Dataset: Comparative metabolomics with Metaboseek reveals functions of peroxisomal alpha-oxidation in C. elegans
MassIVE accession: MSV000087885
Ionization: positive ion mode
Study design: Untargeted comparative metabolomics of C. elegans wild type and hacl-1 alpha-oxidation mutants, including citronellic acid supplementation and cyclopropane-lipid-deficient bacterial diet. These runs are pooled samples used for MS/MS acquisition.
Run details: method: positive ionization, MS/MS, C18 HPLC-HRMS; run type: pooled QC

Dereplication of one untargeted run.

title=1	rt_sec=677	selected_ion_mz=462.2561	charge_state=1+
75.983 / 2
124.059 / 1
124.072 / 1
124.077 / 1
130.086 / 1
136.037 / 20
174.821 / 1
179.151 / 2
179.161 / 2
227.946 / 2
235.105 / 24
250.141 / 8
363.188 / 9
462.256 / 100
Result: No annotation.

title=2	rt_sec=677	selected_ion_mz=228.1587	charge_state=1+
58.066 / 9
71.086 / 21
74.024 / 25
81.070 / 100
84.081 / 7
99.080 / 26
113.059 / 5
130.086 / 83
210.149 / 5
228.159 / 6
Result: Likely formula C12H21NO3 ([M+H]+, ion C12H22NO3+). Confidence 0.85.
Peaks: 58.066 = C3H8N+ loss of C9H14O3 | 71.086 = C5H11+ loss of C7H11NO3 | 74.024 = C2H4NO2+ loss of C10H18O | 81.070 = C6H9+ loss of C6H13NO3 | 84.081 = C5H10N+ loss of C7H12O3 | 99.080 = C6H11O+ loss of C6H11NO2 | 113.059 = C6H9O2+ loss of C6H13NO | 130.086 = C6H12NO2+ loss of C6H10O | 210.149 = C12H20NO2+ loss of H2O | 228.159 = precursor
Possible structures for C12H21NO3 [M+H]+ (probability): CC(C)CCC(=O)NC1C(=O)OC(C)C1C (in silico) 0.17 | other 0.83

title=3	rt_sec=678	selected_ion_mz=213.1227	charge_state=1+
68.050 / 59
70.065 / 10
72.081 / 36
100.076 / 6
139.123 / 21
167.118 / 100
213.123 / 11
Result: Likely formula C10H16N2O3 ([M+H]+, ion C10H17N2O3+). Confidence 0.98.
Peaks: 68.050 = C4H6N+ loss of C6H11NO3 | 70.065 = C4H8N+ loss of C6H9NO3 | 72.081 = C4H10N+ loss of C6H7NO3 | 100.076 = C5H10NO+ loss of C5H7NO2 | 139.123 = C8H15N2+ loss of C2H2O3 | 167.118 = C9H15N2O+ loss of CH2O2 | 213.123 = precursor
Possible structures for C10H16N2O3 [M+H]+ (probability): CC(C)C(NC(=O)C1CCC=N1)C(=O)O (in silico) 0.14 | other 0.86

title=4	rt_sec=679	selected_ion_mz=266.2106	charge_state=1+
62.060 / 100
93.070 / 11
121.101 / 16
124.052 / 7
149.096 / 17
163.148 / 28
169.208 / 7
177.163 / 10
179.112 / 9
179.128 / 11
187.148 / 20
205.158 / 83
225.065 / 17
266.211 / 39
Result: NAE 14:3, C16H27NO2, [M+H]+; N-acylethanolamine by its class-specific fragments. Double-bond position and branching are not determined.
Peaks: 62.060 = C2H8NO+ | 93.070 = C7H9+ loss of C9H19NO2 | 121.101 = C9H13+ loss of C7H15NO2 | 149.096 = C10H13O+ loss of C6H15NO | 163.148 = C12H19+ loss of C4H9NO2 | 177.163 = C13H21+ loss of C3H7NO2 | 187.148 = C14H19+ loss of C2H9NO2 | 205.158 = C14H21O+ loss of C2H7NO | 266.211 = precursor

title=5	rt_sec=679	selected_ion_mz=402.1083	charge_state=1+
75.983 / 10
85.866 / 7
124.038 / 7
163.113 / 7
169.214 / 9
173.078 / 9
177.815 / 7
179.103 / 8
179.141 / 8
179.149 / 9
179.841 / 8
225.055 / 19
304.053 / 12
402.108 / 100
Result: No confident match or formula.

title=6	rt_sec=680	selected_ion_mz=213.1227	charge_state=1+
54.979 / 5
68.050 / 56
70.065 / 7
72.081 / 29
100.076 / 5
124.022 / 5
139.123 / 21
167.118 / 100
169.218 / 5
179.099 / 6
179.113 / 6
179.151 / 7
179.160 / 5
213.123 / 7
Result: Likely formula C10H16N2O3 ([M+H]+, ion C10H17N2O3+). Confidence 0.96.
Peaks: 68.050 = C4H6N+ loss of C6H11NO3 | 70.065 = C4H8N+ loss of C6H9NO3 | 72.081 = C4H10N+ loss of C6H7NO3 | 100.076 = C5H10NO+ loss of C5H7NO2 | 139.123 = C8H15N2+ loss of C2H2O3 | 167.118 = C9H15N2O+ loss of CH2O2 | 213.123 = precursor
Possible structures for C10H16N2O3 [M+H]+ (probability): CC(C)C(NC(=O)C1CCC=N1)C(=O)O (in silico) 0.14 | other 0.86

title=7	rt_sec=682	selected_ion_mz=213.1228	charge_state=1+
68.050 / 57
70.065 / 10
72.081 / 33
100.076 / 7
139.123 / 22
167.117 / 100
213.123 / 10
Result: Likely formula C10H16N2O3 ([M+H]+, ion C10H17N2O3+). Confidence 0.98.
Peaks: 68.050 = C4H6N+ loss of C6H11NO3 | 70.065 = C4H8N+ loss of C6H9NO3 | 72.081 = C4H10N+ loss of C6H7NO3 | 100.076 = C5H10NO+ loss of C5H7NO2 | 139.123 = C8H15N2+ loss of C2H2O3 | 167.117 = C9H15N2O+ loss of CH2O2 | 213.123 = precursor
Possible structures for C10H16N2O3 [M+H]+ (probability): CC(C)C(NC(=O)C1CCC=N1)C(=O)O (in silico) 0.14 | other 0.86

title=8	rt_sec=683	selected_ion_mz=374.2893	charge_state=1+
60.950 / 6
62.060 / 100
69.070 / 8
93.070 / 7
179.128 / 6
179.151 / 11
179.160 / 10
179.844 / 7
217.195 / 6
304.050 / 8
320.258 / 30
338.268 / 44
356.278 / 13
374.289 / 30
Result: The ion is C20H40NO5+. Confidence 0.90.
Peaks: 62.060 = C2H8NO+ | 69.070 = C5H9+ | 93.070 = C7H9+ | 179.128 = C8H19O4+ loss of C12H21NO | 320.258 = C20H34NO2+ loss of 3 H2O | 338.268 = C20H36NO3+ loss of 2 H2O | 356.278 = C20H38NO4+ loss of H2O | 374.289 = precursor

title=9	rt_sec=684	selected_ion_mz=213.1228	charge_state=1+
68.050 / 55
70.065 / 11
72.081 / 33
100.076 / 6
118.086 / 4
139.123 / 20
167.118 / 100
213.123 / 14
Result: Likely formula C10H16N2O3 ([M+H]+, ion C10H17N2O3+). Confidence 0.98.
Peaks: 68.050 = C4H6N+ loss of C6H11NO3 | 70.065 = C4H8N+ loss of C6H9NO3 | 72.081 = C4H10N+ loss of C6H7NO3 | 100.076 = C5H10NO+ loss of C5H7NO2 | 118.086 = C5H12NO2+ loss of C5H5NO | 139.123 = C8H15N2+ loss of C2H2O3 | 167.118 = C9H15N2O+ loss of CH2O2 | 213.123 = precursor
Possible structures for C10H16N2O3 [M+H]+ (probability): CC(C)C(NC(=O)C1CCC=N1)C(=O)O (in silico) 0.14 | other 0.86

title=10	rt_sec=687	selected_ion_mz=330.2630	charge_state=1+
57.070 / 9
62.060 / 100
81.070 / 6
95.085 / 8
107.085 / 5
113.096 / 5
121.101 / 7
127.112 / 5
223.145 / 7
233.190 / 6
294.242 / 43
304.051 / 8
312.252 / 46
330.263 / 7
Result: Likely formula C18H35NO4 ([M+H]+, ion C18H36NO4+). Confidence 0.94.
Peaks: 57.070 = C4H9+ | 62.060 = C2H8NO+ | 81.070 = C6H9+ | 95.085 = C7H11+ | 107.085 = C8H11+ | 113.096 = C7H13O+ | 121.101 = C9H13+ | 127.112 = C8H15O+ | 233.190 = C16H25O+ loss of C2H11NO3 | 294.242 = C18H32NO2+ loss of 2 H2O | 312.252 = C18H34NO3+ loss of H2O | 330.263 = precursor
Possible structures for C18H35NO4 [M+H]+ (probability): O=C(O)CCCCCCCCCCCCCCC(=O)NCCO (in silico) 0.14 | other 0.86

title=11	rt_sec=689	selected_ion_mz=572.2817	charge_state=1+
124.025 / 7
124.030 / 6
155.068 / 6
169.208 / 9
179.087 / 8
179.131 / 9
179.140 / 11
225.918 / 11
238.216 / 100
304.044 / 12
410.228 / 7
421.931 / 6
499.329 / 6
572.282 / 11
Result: Unassigned.

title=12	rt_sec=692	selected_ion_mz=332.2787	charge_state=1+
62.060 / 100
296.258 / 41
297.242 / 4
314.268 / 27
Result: Likely formula C18H37NO4 ([M+H]+, ion C18H38NO4+). Confidence 0.98.
Peaks: 62.060 = C2H8NO+ | 296.258 = C18H34NO2+ loss of 2 H2O | 297.242 = C18H33O3+ loss of H2O + NH3 | 314.268 = C18H36NO3+ loss of H2O
Possible structures for C18H37NO4 [M+H]+ (probability): O=C(CCCCCCCCC(O)CCCCCCO)NCCO (in silico) 0.06 | CCCCCCC(O)C(O)CCCCCCCC(=O)NCCO (in silico) 0.05 | other 0.89

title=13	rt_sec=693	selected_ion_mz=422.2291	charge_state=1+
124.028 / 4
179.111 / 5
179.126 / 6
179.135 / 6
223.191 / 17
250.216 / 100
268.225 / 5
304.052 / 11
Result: No annotation.

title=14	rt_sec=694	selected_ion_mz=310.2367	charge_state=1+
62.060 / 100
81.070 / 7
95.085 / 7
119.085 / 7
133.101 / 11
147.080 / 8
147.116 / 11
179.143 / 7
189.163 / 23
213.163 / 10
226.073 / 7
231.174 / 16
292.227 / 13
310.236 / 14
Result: The ion is C18H32NO3+. Confidence 0.99.
Peaks: 62.060 = C2H8NO+ | 81.070 = C6H9+ | 95.085 = C7H11+ | 119.085 = C9H11+ loss of C9H21NO3 | 133.101 = C10H13+ loss of C8H19NO3 | 147.080 = C10H11O+ loss of C8H21NO2 | 147.116 = C11H15+ loss of C7H17NO3 | 179.143 = C12H19O+ loss of C6H13NO2 | 189.163 = C14H21+ loss of C4H11NO3 | 213.163 = C16H21+ loss of C2H11NO3 | 231.174 = C16H23O+ loss of C2H9NO2 | 292.227 = C18H30NO2+ loss of H2O | 310.236 = precursor

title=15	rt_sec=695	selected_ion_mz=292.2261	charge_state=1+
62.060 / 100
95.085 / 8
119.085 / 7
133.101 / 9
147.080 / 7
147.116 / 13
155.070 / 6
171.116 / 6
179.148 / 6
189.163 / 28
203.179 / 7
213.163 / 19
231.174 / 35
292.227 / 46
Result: Level 3: NAE 16:4 | C18H29NO2 | [M+H]+.
Peaks: 62.060 = C2H8NO+ | 95.085 = C7H11+ loss of C11H19NO2 | 119.085 = C9H11+ loss of C9H19NO2 | 133.101 = C10H13+ loss of C8H17NO2 | 147.080 = C10H11O+ loss of C8H19NO | 147.116 = C11H15+ loss of C7H15NO2 | 189.163 = C14H21+ loss of C4H9NO2 | 203.179 = C15H23+ loss of C3H7NO2 | 213.163 = C16H21+ loss of C2H9NO2 | 231.174 = C16H23O+ loss of C2H7NO | 292.227 = precursor

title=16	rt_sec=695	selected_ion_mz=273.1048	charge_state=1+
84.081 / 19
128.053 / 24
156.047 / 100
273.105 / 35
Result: The ion is C15H17N2OS+. Confidence 0.97.
Peaks: 84.081 = C5H10N+ loss of C10H7NOS | 128.053 = C6H10NS+ loss of C9H7NO | 156.047 = C7H10NOS+ loss of C8H7N | 273.105 = precursor

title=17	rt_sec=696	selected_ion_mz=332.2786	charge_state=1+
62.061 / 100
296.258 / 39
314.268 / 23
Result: Likely formula C18H37NO4 ([M+H]+, ion C18H38NO4+). Confidence 0.97.
Peaks: 62.061 = C2H8NO+ | 296.258 = C18H34NO2+ loss of 2 H2O | 314.268 = C18H36NO3+ loss of H2O
Possible structures for C18H37NO4 [M+H]+ (probability): O=C(CCCCCCCCC(O)CCCCCCO)NCCO (in silico) 0.06 | CCCCCCC(O)C(O)CCCCCCCC(=O)NCCO (in silico) 0.05 | other 0.89

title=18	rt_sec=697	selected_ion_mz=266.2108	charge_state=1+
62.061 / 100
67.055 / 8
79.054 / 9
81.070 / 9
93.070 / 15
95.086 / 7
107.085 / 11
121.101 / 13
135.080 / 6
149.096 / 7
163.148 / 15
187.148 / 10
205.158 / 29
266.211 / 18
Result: NAE 14:3, C16H27NO2, [M+H]+; N-acylethanolamine by its class-specific fragments. Double-bond position and branching are not determined.
Peaks: 62.061 = C2H8NO+ | 67.055 = C5H7+ loss of C11H21NO2 | 79.054 = C6H7+ loss of C10H21NO2 | 81.070 = C6H9+ loss of C10H19NO2 | 93.070 = C7H9+ loss of C9H19NO2 | 95.086 = C7H11+ loss of C9H17NO2 | 107.085 = C8H11+ loss of C8H17NO2 | 121.101 = C9H13+ loss of C7H15NO2 | 135.080 = C9H11O+ loss of C7H17NO | 149.096 = C10H13O+ loss of C6H15NO | 163.148 = C12H19+ loss of C4H9NO2 | 187.148 = C14H19+ loss of C2H9NO2 | 205.158 = C14H21O+ loss of C2H7NO | 266.211 = precursor

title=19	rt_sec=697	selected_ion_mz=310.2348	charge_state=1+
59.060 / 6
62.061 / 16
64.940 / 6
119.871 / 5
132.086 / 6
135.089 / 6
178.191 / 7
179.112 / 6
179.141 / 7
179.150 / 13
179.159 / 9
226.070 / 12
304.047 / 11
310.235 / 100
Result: Unassigned.

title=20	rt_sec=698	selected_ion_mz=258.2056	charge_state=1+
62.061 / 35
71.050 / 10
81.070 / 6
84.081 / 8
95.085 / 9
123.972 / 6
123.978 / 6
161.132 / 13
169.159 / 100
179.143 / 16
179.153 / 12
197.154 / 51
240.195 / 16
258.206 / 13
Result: Likely formula C14H27NO3 ([M+H]+, ion C14H28NO3+). Confidence 0.97.
Peaks: 62.061 = C2H8NO+ loss of C12H20O2 | 71.050 = C4H7O+ loss of C10H21NO2 | 81.070 = C6H9+ loss of C8H19NO3 | 84.081 = C5H10N+ loss of C9H18O3 | 95.085 = C7H11+ loss of C7H17NO3 | 161.132 = C12H17+ loss of C2H11NO3 | 169.159 = C11H21O+ loss of C3H7NO2 | 179.143 = C12H19O+ loss of C2H9NO2 | 197.154 = C12H21O2+ loss of C2H7NO | 240.195 = C14H26NO2+ loss of H2O | 258.206 = precursor
